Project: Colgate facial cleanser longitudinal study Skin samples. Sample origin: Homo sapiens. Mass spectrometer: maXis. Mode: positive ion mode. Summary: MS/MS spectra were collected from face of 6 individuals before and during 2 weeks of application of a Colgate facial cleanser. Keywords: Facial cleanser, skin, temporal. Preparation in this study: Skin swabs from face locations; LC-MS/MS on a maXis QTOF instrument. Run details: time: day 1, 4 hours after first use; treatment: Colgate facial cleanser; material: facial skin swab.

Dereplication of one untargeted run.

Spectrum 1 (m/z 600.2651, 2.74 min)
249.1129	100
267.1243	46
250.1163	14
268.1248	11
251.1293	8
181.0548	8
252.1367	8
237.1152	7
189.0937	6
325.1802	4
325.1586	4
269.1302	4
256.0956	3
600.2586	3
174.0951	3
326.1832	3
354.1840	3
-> Ion formula C28H42NO13+; adduct and structure open. Class: Lignan glycosides.
Peak assignments: 600.2586 C28H42NO13+ (precursor) | 252.1367 C17H18NO+ | 249.1129 C14H17O4+

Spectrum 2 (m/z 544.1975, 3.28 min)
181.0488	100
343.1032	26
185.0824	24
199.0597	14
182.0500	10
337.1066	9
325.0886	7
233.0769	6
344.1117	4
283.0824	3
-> Ion formula C24H34NO13+; adduct and structure open. Class: Tannins.
Peak assignments: 343.1032 C15H19O9+ | 325.0886 C15H17O8+ | 199.0597 C9H11O5+ | 181.0488 C9H9O4+

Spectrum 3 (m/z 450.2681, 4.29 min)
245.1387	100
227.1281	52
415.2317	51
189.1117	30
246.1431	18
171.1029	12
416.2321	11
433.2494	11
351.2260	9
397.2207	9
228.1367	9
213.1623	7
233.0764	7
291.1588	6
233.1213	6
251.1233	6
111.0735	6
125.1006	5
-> Ion formula probably C21H40NO9+.
Peak assignments: 415.2317 C21H35O8+ | 397.2207 C21H33O7+ | 245.1387 C12H21O5+ | 228.1367 C15H18NO+ | 227.1281 C12H19O4+ | 213.1623 C16H21+ | 189.1117 C9H17O4+

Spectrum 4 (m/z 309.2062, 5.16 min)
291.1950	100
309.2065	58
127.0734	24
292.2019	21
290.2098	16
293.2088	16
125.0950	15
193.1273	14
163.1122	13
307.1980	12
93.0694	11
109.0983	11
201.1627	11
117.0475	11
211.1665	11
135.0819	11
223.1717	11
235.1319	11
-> Ion formula C18H29O4+; adduct and structure open.
Peak assignments: 309.2065 C18H29O4+ (precursor) | 291.1950 C18H27O3+ | 235.1319 C14H19O3+ | 201.1627 C15H21+ | 163.1122 C11H15O+ | 125.0950 C8H13O+ | 93.0694 C7H9+
